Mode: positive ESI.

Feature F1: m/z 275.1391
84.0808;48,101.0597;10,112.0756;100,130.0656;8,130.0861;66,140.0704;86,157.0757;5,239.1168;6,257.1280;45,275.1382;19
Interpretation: Likely formula C15H18N2O3 ([M+H]+, ion C15H19N2O3+). Confidence 0.96. Eluted at 150 s.
Structure candidates for C15H18N2O3 [M+H]+, most likely first: O=C(O)CCCCNCC(=O)c1c[nH]c2ccccc12 (in silico), p=0.10; none of these, p=0.90
Fragment ions: m/z 84.0808 C5H10N+ (loss of C10H9NO3); m/z 101.0597 C5H9O2+ (loss of C10H10N2O); m/z 112.0756 C6H10NO+ (loss of C9H9NO2); m/z 130.0656 C9H8N+ (loss of C6H11NO3); m/z 130.0861 C6H12NO2+ (loss of C9H7NO); m/z 140.0704 C7H10NO2+ (loss of C8H9NO); m/z 157.0757 C10H9N2+ (loss of C5H10O3); m/z 239.1168 C15H15N2O+ (loss of 2 H2O); m/z 257.1280 C15H17N2O2+ (loss of H2O); m/z 275.1382 C15H19N2O3+ (precursor)

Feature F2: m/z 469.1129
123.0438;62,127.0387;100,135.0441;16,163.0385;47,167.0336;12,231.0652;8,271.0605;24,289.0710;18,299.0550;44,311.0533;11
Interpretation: Likely formula C24H20O10 ([M+H]+, ion C24H21O10+). Confidence 0.92. Eluted at 180 s.
Fragment ions: m/z 123.0438 C7H7O2+; m/z 127.0387 C6H7O3+; m/z 135.0441 C8H7O2+; m/z 163.0385 C9H7O3+; m/z 167.0336 C8H7O4+; m/z 231.0652 C13H11O4+; m/z 271.0605 C15H11O5+ (loss of C9H10O5); m/z 289.0710 C15H13O6+ (loss of C9H8O4); m/z 299.0550 C16H11O6+ (loss of C8H10O4)

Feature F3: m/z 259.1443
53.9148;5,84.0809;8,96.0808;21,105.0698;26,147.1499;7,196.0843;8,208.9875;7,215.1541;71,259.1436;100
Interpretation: The ion is C15H19N2O2+. Confidence 0.98. Eluted at 162 s.
Fragment ions: m/z 84.0809 C5H10N+ (loss of C10H9NO2); m/z 96.0808 C6H10N+ (loss of C9H9NO2); m/z 105.0698 C8H9+ (loss of C7H10N2O2); m/z 215.1541 C14H19N2+ (loss of CO2); m/z 259.1436 C15H19N2O2+ (precursor)

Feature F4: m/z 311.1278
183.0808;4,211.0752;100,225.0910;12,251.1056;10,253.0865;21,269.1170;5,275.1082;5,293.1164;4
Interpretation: The ion is C19H19O4+. Confidence 1.00. Eluted at 153 s.
Fragment ions: m/z 183.0808 C13H11O+ (loss of C6H8O3); m/z 211.0752 C14H11O2+ (loss of C5H8O2); m/z 225.0910 C15H13O2+ (loss of C4H6O2); m/z 251.1056 C17H15O2+ (loss of C2H4O2); m/z 253.0865 C16H13O3+ (loss of C3H6O); m/z 269.1170 C17H17O3+ (loss of C2H2O); m/z 293.1164 C19H17O3+ (loss of H2O)

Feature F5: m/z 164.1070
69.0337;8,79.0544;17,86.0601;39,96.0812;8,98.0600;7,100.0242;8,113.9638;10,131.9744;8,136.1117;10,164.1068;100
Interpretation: The ion is C10H14NO+. Confidence 0.99. Eluted at 159 s.
Fragment ions: m/z 69.0337 C4H5O+ (loss of C6H9N); m/z 79.0544 C6H7+ (loss of C4H7NO); m/z 86.0601 C4H8NO+ (loss of C6H6); m/z 96.0812 C6H10N+ (loss of C4H4O); m/z 98.0600 C5H8NO+ (loss of C5H6); m/z 136.1117 C9H14N+ (loss of CO); m/z 164.1068 C10H14NO+ (precursor)

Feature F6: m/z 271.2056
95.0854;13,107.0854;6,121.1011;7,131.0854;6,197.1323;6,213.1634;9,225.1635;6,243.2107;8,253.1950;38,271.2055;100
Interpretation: The ion is C19H27O+. Confidence 1.00. Eluted at 179 s.
Fragment ions: m/z 95.0854 C7H11+ (loss of C12H16O); m/z 107.0854 C8H11+ (loss of C11H16O); m/z 131.0854 C10H11+ (loss of C9H16O); m/z 197.1323 C15H17+ (loss of C4H10O); m/z 213.1634 C16H21+ (loss of C3H6O); m/z 225.1635 C17H21+ (loss of C2H6O); m/z 243.2107 C18H27+ (loss of CO); m/z 253.1950 C19H25+ (loss of H2O); m/z 271.2055 C19H27O+ (precursor)

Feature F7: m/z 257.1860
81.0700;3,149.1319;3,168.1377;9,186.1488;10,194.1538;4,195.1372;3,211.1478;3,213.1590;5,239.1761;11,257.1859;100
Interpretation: The ion is C13H25N2O3+. Confidence 0.91. Eluted at 182 s.
Fragment ions: m/z 81.0700 C6H9+ (loss of C7H16N2O3); m/z 149.1319 C11H17+ (loss of C2H8N2O3); m/z 168.1377 C10H18NO+ (loss of C3H7NO2); m/z 186.1488 C10H20NO2+ (loss of C3H5NO); m/z 194.1538 C12H20NO+ (loss of CH5NO2); m/z 195.1372 C12H19O2+ (loss of CH6N2O); m/z 213.1590 C11H21N2O2+ (loss of C2H4O); m/z 239.1761 C13H23N2O2+ (loss of H2O); m/z 257.1859 C13H25N2O3+ (precursor)

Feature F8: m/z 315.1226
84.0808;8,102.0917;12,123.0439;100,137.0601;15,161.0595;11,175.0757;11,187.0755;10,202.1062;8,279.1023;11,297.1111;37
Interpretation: Likely formula C18H18O5 ([M+H]+, ion C18H19O5+). Confidence 0.75. Eluted at 147 s.
Fragment ions: m/z 123.0439 C7H7O2+ (loss of C11H12O3); m/z 137.0601 C8H9O2+ (loss of C10H10O3); m/z 161.0595 C10H9O2+ (loss of C8H10O3); m/z 175.0757 C11H11O2+ (loss of C7H8O3); m/z 187.0755 C12H11O2+ (loss of C6H8O3); m/z 279.1023 C18H15O3+ (loss of 2 H2O); m/z 297.1111 C18H17O4+ (loss of H2O)

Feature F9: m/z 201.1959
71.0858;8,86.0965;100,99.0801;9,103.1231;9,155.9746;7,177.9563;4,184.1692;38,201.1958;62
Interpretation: Level 2: C11H24N2O | [M+H]+ | C(=O)(CCCCC)NCCCCCN. Eluted at 140 s.
Fragment ions: m/z 71.0858 C5H11+ from *CCCCC; m/z 86.0965 C5H12N+ from *CCCCCN; m/z 99.0801 C6H11O+ from *C(=O)CCCCC; m/z 103.1231 C5H15N2+ from *NCCCCCN; m/z 184.1692 C11H22NO+ (loss of NH3); m/z 201.1958 C11H25N2O+ (precursor)

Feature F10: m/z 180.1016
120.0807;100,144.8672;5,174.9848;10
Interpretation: Likely formula C10H13NO2 ([M+H]+, ion C10H14NO2+). Confidence 0.98. Eluted at 76 s.
Structure candidates for C10H13NO2 [M+H]+, most likely first: Methyl l-phenylalaninate, COC(=O)C(N)Cc1ccccc1, p=0.11; none of these, p=0.89
Fragment ions: m/z 120.0807 C8H10N+ (loss of C2H4O2)

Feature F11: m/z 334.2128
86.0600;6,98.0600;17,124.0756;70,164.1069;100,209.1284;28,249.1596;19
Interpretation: Likely formula C18H27N3O3 ([M+H]+, ion C18H28N3O3+). Confidence 0.92. Eluted at 171 s.
Structure candidates for C18H27N3O3 [M+H]+, most likely first: O=C1CCCN1C=CCC(CCN1CCCC1=O)N1CCCC1=O (in silico), p=0.07; O=C1CCCN1C1CC(N2CCCC2=O)CC(N2CCCC2=O)C1 (in silico), p=0.03; none of these, p=0.90
Fragment ions: m/z 86.0600 C4H8NO+; m/z 98.0600 C5H8NO+; m/z 124.0756 C7H10NO+; m/z 164.1069 C10H14NO+ (loss of C8H14N2O2); m/z 209.1284 C11H17N2O2+ (loss of C7H11NO); m/z 249.1596 C14H21N2O2+ (loss of C4H7NO)

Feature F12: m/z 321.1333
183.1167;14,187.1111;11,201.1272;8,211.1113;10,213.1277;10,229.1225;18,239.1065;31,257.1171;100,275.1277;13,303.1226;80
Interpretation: Likely formula C17H20O6 ([M+H]+, ion C17H21O6+). Confidence 0.97. Eluted at 153 s.
Structure candidates for C17H20O6 [M+H]+, most likely first: CC12C(=O)OC3CC4=C(O)C(=O)CCC4C4(CCC1(O)OC4)C32, p=0.07; CCC1OC(=O)C2=C1CC1OC(=O)C3(C)C(O)C4OC4C2(C)C13, p=0.04; none of these, p=0.89
Fragment ions: m/z 183.1167 C14H15+ (loss of C3H6O6); m/z 187.1111 C13H15O+ (loss of C4H6O5); m/z 201.1272 C14H17O+ (loss of C3H4O5); m/z 211.1113 C15H15O+ (loss of C2H6O5); m/z 213.1277 C15H17O+ (loss of C2H4O5); m/z 229.1225 C15H17O2+ (loss of C2H4O4); m/z 239.1065 C16H15O2+ (loss of CH6O4); m/z 257.1171 C16H17O3+ (loss of CH2O2 + H2O); m/z 275.1277 C16H19O4+ (loss of CH2O2); m/z 303.1226 C17H19O5+ (loss of H2O)

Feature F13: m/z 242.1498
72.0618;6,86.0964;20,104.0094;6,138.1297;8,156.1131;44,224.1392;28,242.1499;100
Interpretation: Ion formula probably C11H20N3O3+. Confidence 0.66. Eluted at 142 s.
Fragment ions: m/z 86.0964 C5H12N+ (loss of C6H8N2O3); m/z 156.1131 C7H14N3O+ (loss of C4H6O2); m/z 224.1392 C11H18N3O2+ (loss of H2O); m/z 242.1499 C11H20N3O3+ (precursor)

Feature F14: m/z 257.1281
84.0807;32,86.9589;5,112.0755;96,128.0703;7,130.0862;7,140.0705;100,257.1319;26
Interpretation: The ion is C15H17N2O2+. Confidence 1.00. Eluted at 152 s.
Fragment ions: m/z 84.0807 C5H10N+ (loss of C10H7NO2); m/z 112.0755 C6H10NO+ (loss of C9H7NO); m/z 128.0703 C6H10NO2+ (loss of C9H7N); m/z 130.0862 C6H12NO2+ (loss of C9H5N); m/z 140.0705 C7H10NO2+ (loss of C8H7N)

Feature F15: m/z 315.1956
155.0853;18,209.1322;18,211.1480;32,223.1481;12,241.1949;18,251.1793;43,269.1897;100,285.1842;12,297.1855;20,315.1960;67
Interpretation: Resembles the [M+H]+ spectrum of 7beta,18-Dihydroxykaurenolide (C=C1CC23CC1CCC2C1(C)CCCC2(CO)C(=O)OC(C21)C3O, m/z 333.2060); the precursor differs by -H2O. Ion formula C20H27O3+. The scaffold is a hypothesis. Eluted at 184 s.
Fragment ions: m/z 155.0853 C12H11+ (loss of C8H16O3); m/z 209.1322 C16H17+ (loss of C4H10O3); m/z 211.1480 C16H19+ (loss of C4H8O3); m/z 223.1481 C17H19+ (loss of C3H8O3); m/z 241.1949 C18H25+ (loss of C2H2O3); m/z 251.1793 C19H23+ (loss of CH2O2 + H2O); m/z 269.1897 C19H25O+ (loss of CH2O2); m/z 297.1855 C20H25O2+ (loss of H2O); m/z 315.1960 C20H27O3+ (precursor)

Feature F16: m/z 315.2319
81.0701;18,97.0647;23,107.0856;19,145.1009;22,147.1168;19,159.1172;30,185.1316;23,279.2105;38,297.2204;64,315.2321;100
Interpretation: The ion is C21H31O2+. Class: Steroids and steroid derivatives. Confidence 1.00. Eluted at 153 s.
Structure candidates, most likely first: 16-Dehydropregnenolone, CC(=O)C1=CCC2C3CC=C4CC(O)CCC4(C)C3CCC12C as [M+H]+, p=0.30; 17alpha-hydroxypregnenolone, CC(=O)C1(O)CCC2C3CC=C4CC(O)CCC4(C)C3CCC21C as [M+H-H2O]+, p=0.14; CC(=O)C1=CCC2C3CC(O)C4CC(O)CCC4(C)C3CCC12C as [M+H-H2O]+, p=0.11; CC(=O)C1CCC2(C)C(=CCC3C4CCC(=O)C4(C)CCC32)C1 as [M+H]+, p=0.07; CC(=O)C12CC1CC1C3CCC4CC(=O)CCC4C3CCC12C as [M+H]+, p=0.06; none of these, p=0.32
Fragment ions: m/z 81.0701 C6H9+; m/z 97.0647 C6H9O+; m/z 107.0856 C8H11+; m/z 145.1009 C11H13+ (loss of C10H18O2); m/z 147.1168 C11H15+ (loss of C10H16O2); m/z 159.1172 C12H15+ (loss of C9H16O2); m/z 185.1316 C14H17+ (loss of C7H14O2); m/z 279.2105 C21H27+ (loss of 2 H2O); m/z 297.2204 C21H29O+ (loss of H2O); m/z 315.2321 C21H31O2+ (precursor)

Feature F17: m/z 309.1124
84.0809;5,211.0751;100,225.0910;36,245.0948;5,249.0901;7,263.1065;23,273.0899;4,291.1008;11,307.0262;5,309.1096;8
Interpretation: The ion is C19H17O4+. Confidence 1.00. Eluted at 170 s.
Fragment ions: m/z 211.0751 C14H11O2+ (loss of C5H6O2); m/z 225.0910 C15H13O2+ (loss of C4H4O2); m/z 249.0901 C17H13O2+ (loss of C2H4O2); m/z 263.1065 C18H15O2+ (loss of CH2O2); m/z 273.0899 C19H13O2+ (loss of 2 H2O); m/z 291.1008 C19H15O3+ (loss of H2O); m/z 309.1096 C19H17O4+ (precursor)

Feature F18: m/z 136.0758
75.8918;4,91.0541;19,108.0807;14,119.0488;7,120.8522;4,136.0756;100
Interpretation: The ion is C8H10NO+. Confidence 1.00. Eluted at 172 s.
Fragment ions: m/z 91.0541 C7H7+ (loss of CH3NO); m/z 108.0807 C7H10N+ (loss of CO); m/z 119.0488 C8H7O+ (loss of NH3); m/z 136.0756 C8H10NO+ (precursor)

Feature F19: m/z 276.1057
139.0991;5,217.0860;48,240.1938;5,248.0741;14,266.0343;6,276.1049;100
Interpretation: No confident match or formula. Eluted at 142 s.

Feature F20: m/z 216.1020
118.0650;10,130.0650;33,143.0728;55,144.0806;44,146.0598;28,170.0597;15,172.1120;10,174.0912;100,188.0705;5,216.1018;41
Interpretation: The ion is C13H14NO2+. Class: Indoles and derivatives. Confidence 1.00. Eluted at 177 s.
Fragment ions: m/z 118.0650 C8H8N+ (loss of C5H6O2); m/z 130.0650 C9H8N+ (loss of C4H6O2); m/z 143.0728 C10H9N+•; m/z 144.0806 C10H10N+ (loss of C3H4O2); m/z 146.0598 C9H8NO+ (loss of C4H6O); m/z 170.0597 C11H8NO+ (loss of C2H6O); m/z 172.1120 C12H14N+ (loss of CO2); m/z 174.0912 C11H12NO+ (loss of C2H2O); m/z 188.0705 C11H10NO2+ (loss of C2H4); m/z 216.1018 C13H14NO2+ (precursor)

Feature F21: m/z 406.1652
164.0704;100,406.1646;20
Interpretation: No confident match or formula. Eluted at 150 s.

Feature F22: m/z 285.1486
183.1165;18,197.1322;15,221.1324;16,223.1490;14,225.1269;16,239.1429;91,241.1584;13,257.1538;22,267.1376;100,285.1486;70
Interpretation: The ion is C18H21O3+. Confidence 1.00. Eluted at 180 s.
Fragment ions: m/z 183.1165 C14H15+ (loss of C4H6O3); m/z 197.1322 C15H17+ (loss of C3H4O3); m/z 221.1324 C17H17+ (loss of CH2O2 + H2O); m/z 225.1269 C16H17O+ (loss of C2H4O2); m/z 239.1429 C17H19O+ (loss of CH2O2); m/z 241.1584 C17H21O+ (loss of CO2); m/z 257.1538 C17H21O2+ (loss of CO); m/z 267.1376 C18H19O2+ (loss of H2O); m/z 285.1486 C18H21O3+ (precursor)

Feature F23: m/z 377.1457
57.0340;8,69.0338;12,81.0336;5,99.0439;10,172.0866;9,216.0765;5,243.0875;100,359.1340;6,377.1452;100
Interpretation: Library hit: Riboflavin; C17H20N4O6; [M+H]+; Cc1cc2nc3c(=O)[nH]c(=O)nc-3n(CC(O)C(O)C(O)CO)c2cc1C. Eluted at 151 s.
Fragment ions: m/z 57.0340 C3H5O+; m/z 69.0338 C4H5O+; m/z 81.0336 C5H5O+; m/z 99.0439 C5H7O2+; m/z 172.0866 C10H10N3+; m/z 216.0765 C11H10N3O2+ (loss of C6H11NO4); m/z 243.0875 C12H11N4O2+ from *n1c2nc(=O)[nH]c(=O)c-2nc2cc(C)c(C)cc21; m/z 359.1340 C17H19N4O5+ (loss of H2O); m/z 377.1452 C17H21N4O6+ (precursor)

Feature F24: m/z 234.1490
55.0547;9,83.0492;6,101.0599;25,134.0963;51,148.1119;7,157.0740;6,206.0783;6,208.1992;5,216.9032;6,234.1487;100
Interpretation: The ion is C14H20NO2+. Confidence 1.00. Eluted at 129 s.
Structure candidates, most likely first: O=C(O)CCCC[n+]1ccc2c(c1)CCCC2 as [M]+ (in silico), p=0.08; 4-(3,4-dihydro-1H-isoquinolin-2-yl)pentanoic acid, CC(CCC(=O)O)N1CCc2ccccc2C1 as [M+H]+, p=0.03; O=C(O)CCCC[n+]1cccc2c1CCCC2 as [M]+ (in silico), p=0.03; none of these, p=0.86
Fragment ions: m/z 55.0547 C4H7+ (loss of C10H13NO2); m/z 83.0492 C5H7O+ (loss of C9H13NO); m/z 101.0599 C5H9O2+ (loss of C9H11N); m/z 134.0963 C9H12N+ (loss of C5H8O2); m/z 148.1119 C10H14N+ (loss of C4H6O2); m/z 234.1487 C14H20NO2+ (precursor)

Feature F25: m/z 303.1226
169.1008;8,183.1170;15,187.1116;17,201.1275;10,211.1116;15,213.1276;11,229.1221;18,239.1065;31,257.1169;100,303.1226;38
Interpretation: The ion is C17H19O5+. Confidence 1.00. Eluted at 154 s.
Fragment ions: m/z 169.1008 C13H13+ (loss of C4H6O5); m/z 183.1170 C14H15+ (loss of C3H4O5); m/z 187.1116 C13H15O+ (loss of C4H4O4); m/z 201.1275 C14H17O+ (loss of C3H2O4); m/z 211.1116 C15H15O+ (loss of C2H4O4); m/z 213.1276 C15H17O+ (loss of C2H2O4); m/z 229.1221 C15H17O2+ (loss of C2H2O3); m/z 239.1065 C16H15O2+ (loss of CH2O2 + H2O); m/z 257.1169 C16H17O3+ (loss of CH2O2); m/z 303.1226 C17H19O5+ (precursor)

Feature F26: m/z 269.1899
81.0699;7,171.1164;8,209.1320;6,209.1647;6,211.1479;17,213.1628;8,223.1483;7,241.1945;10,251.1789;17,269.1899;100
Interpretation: The ion is C19H25O+. Confidence 1.00. Eluted at 184 s.
Fragment ions: m/z 81.0699 C6H9+ (loss of C13H16O); m/z 171.1164 C13H15+ (loss of C6H10O); m/z 209.1320 C16H17+ (loss of C3H8O); m/z 211.1479 C16H19+ (loss of C3H6O); m/z 213.1628 C16H21+ (loss of C3H4O); m/z 223.1483 C17H19+ (loss of C2H6O); m/z 241.1945 C18H25+ (loss of CO); m/z 251.1789 C19H23+ (loss of H2O); m/z 269.1899 C19H25O+ (precursor)

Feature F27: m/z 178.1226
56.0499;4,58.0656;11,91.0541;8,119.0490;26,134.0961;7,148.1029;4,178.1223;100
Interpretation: The ion is C11H16NO+. Confidence 1.00. Eluted at 52 s.
Structure candidates for C11H16NO [M]+, most likely first: (3-formylphenyl)methyl-trimethylazanium, C[N+](C)(C)Cc1cccc(C=O)c1, p=0.34; (2-formylphenyl)methyl-trimethylazanium, C[N+](C)(C)Cc1ccccc1C=O, p=0.27; trimethyl(phenacyl)azanium, C[N+](C)(C)CC(=O)c1ccccc1, p=0.16; (4-formylphenyl)methyl-trimethylazanium, C[N+](C)(C)Cc1ccc(C=O)cc1, p=0.04; none of these, p=0.19
Fragment ions: m/z 56.0499 C3H6N+ (loss of C8H10O); m/z 58.0656 C3H8N+ (loss of C8H8O); m/z 91.0541 C7H7+ (loss of C4H9NO); m/z 119.0490 C8H7O+ (loss of C3H9N); m/z 134.0961 C9H12N+ (loss of C2H4O); m/z 178.1223 C11H16NO+ (precursor)

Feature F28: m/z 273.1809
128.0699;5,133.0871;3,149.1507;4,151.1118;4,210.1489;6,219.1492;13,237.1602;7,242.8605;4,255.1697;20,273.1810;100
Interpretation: The ion is C13H25N2O4+. Confidence 0.99. Eluted at 145 s.
Fragment ions: m/z 128.0699 C6H10NO2+ (loss of C7H15NO2); m/z 151.1118 C10H15O+ (loss of C3H10N2O3); m/z 210.1489 C12H20NO2+ (loss of CH5NO2); m/z 219.1492 C13H19N2O+ (loss of 3 H2O); m/z 237.1602 C13H21N2O2+ (loss of 2 H2O); m/z 255.1697 C13H23N2O3+ (loss of H2O); m/z 273.1810 C13H25N2O4+ (precursor)

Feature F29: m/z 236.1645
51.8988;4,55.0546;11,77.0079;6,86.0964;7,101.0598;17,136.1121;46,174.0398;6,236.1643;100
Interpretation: The ion is C14H22NO2+. Confidence 1.00. Eluted at 151 s.
Fragment ions: m/z 55.0546 C4H7+ (loss of C10H15NO2); m/z 86.0964 C5H12N+ (loss of C9H10O2); m/z 101.0598 C5H9O2+ (loss of C9H13N); m/z 136.1121 C9H14N+ (loss of C5H8O2); m/z 236.1643 C14H22NO2+ (precursor)

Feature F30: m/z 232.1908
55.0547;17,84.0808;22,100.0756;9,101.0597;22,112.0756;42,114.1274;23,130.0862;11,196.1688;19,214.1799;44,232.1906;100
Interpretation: Likely formula C12H25NO3 ([M+H]+, ion C12H26NO3+). Confidence 0.99. Eluted at 162 s.
Fragment ions: m/z 55.0547 C4H7+ (loss of C8H19NO3); m/z 84.0808 C5H10N+ (loss of C7H16O3); m/z 100.0756 C5H10NO+ (loss of C7H16O2); m/z 101.0597 C5H9O2+ (loss of C7H17NO); m/z 112.0756 C6H10NO+ (loss of C6H16O2); m/z 114.1274 C7H16N+ (loss of C5H10O3); m/z 130.0862 C6H12NO2+ (loss of C6H14O); m/z 196.1688 C12H22NO+ (loss of 2 H2O); m/z 214.1799 C12H24NO2+ (loss of H2O); m/z 232.1906 C12H26NO3+ (precursor)

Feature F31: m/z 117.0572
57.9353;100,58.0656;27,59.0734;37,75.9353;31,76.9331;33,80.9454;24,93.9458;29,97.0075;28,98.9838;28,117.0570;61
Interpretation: No confident match or formula. Eluted at 39 s.

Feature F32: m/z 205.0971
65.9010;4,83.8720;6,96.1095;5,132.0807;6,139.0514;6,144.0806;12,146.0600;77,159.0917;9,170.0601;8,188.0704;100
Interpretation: Level 2: Tryptophan | C11H12N2O2 | [M+H]+ | NC(Cc1c[nH]c2ccccc12)C(=O)O Could also be O=C(O)CNCc1c[nH]c2ccccc12. Belongs to Organoheterocyclic compounds / Indoles and derivatives. Eluted at 63 s.
Fragment ions: m/z 132.0807 C9H10N+ (loss of C2H3NO2); m/z 144.0806 C10H10N+ (loss of CH3NO2); m/z 146.0600 C9H8NO+ (loss of C2H5NO); m/z 159.0917 C10H11N2+ (loss of CH2O2); m/z 170.0601 C11H8NO+ (loss of H2O + NH3); m/z 188.0704 C11H10NO2+ (loss of NH3)

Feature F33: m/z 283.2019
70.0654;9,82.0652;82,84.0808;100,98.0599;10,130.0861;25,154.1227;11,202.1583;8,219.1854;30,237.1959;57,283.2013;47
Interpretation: The ion is C15H27N2O3+. Class: Carboxylic acids and derivatives. Confidence 0.96. Eluted at 178 s.
Fragment ions: m/z 70.0654 C4H8N+; m/z 82.0652 C5H8N+; m/z 84.0808 C5H10N+ (loss of C10H17NO3); m/z 98.0599 C5H8NO+ (loss of C10H19NO2); m/z 130.0861 C6H12NO2+ (loss of C9H15NO); m/z 154.1227 C9H16NO+ (loss of C6H11NO2); m/z 202.1583 C14H20N+ (loss of CH7NO3); m/z 219.1854 C14H23N2+ (loss of CH2O2 + H2O); m/z 237.1959 C14H25N2O+ (loss of CH2O2); m/z 283.2013 C15H27N2O3+ (precursor)

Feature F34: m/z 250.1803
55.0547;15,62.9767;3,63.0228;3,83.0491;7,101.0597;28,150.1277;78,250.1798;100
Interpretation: The ion is C15H24NO2+. Confidence 1.00. Eluted at 173 s.
Fragment ions: m/z 55.0547 C4H7+ (loss of C11H17NO2); m/z 63.0228 C5H3+ (loss of C10H21NO2); m/z 83.0491 C5H7O+ (loss of C10H17NO); m/z 101.0597 C5H9O2+ (loss of C10H15N); m/z 150.1277 C10H16N+ (loss of C5H8O2); m/z 250.1798 C15H24NO2+ (precursor)

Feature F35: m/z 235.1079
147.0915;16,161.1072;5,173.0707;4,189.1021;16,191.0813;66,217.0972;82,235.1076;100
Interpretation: The ion is C12H15N2O3+. Confidence 1.00. Eluted at 172 s.
Fragment ions: m/z 147.0915 C9H11N2+ (loss of C3H4O3); m/z 161.1072 C10H13N2+ (loss of C2H2O3); m/z 173.0707 C10H9N2O+ (loss of C2H6O2); m/z 189.1021 C11H13N2O+ (loss of CH2O2); m/z 191.0813 C10H11N2O2+ (loss of C2H4O); m/z 217.0972 C12H13N2O2+ (loss of H2O); m/z 235.1076 C12H15N2O3+ (precursor)

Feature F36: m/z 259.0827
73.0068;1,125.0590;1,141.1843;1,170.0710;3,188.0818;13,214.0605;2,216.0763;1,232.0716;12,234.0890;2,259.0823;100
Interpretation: Likely formula C12H10N4O3 ([M+H]+, ion C12H11N4O3+). Class: Pteridines and derivatives. Confidence 0.98. Eluted at 144 s.
Structure candidates for C12H10N4O3 [M+H]+, most likely first: 8-methoxy-7-methyl-1H-benzo[g]pteridine-2,4-dione, COc1cc2nc3[nH]c(=O)[nH]c(=O)c3nc2cc1C, p=0.10; 11-hydroxylumichrome, Cc1cc2nc3[nH]c(=O)[nH]c(=O)c3nc2cc1CO, p=0.07; none of these, p=0.83
Fragment ions: m/z 170.0710 C10H8N3+ (loss of C2H3NO3); m/z 188.0818 C10H10N3O+ (loss of C2HNO2); m/z 214.0605 C11H8N3O2+ (loss of CH3NO); m/z 216.0763 C11H10N3O2+ (loss of HNCO); m/z 232.0716 C11H10N3O3+ (loss of HCN); m/z 259.0823 C12H11N4O3+ (precursor)

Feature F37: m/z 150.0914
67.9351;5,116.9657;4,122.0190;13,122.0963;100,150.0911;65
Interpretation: The ion is C9H12NO+. Possibly formed in the source. Confidence 0.99. Eluted at 170 s.
Fragment ions: m/z 122.0963 C8H12N+ (loss of CO); m/z 150.0911 C9H12NO+ (precursor)

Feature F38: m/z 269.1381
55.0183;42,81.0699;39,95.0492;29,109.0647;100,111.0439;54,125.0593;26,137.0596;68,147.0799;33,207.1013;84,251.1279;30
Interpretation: The ion is C14H21O5+. Confidence 0.97. Eluted at 62 s.
Fragment ions: m/z 55.0183 C3H3O+; m/z 81.0699 C6H9+ (loss of C8H12O5); m/z 95.0492 C6H7O+ (loss of C8H14O4); m/z 109.0647 C7H9O+ (loss of C7H12O4); m/z 111.0439 C6H7O2+ (loss of C8H14O3); m/z 125.0593 C7H9O2+ (loss of C7H12O3); m/z 137.0596 C8H9O2+ (loss of C6H12O3); m/z 147.0799 C10H11O+ (loss of C4H10O4); m/z 207.1013 C12H15O3+ (loss of C2H6O2); m/z 251.1279 C14H19O4+ (loss of H2O)

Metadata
Source given for the study: environmental samples
Acquired on: Q Exactive
Run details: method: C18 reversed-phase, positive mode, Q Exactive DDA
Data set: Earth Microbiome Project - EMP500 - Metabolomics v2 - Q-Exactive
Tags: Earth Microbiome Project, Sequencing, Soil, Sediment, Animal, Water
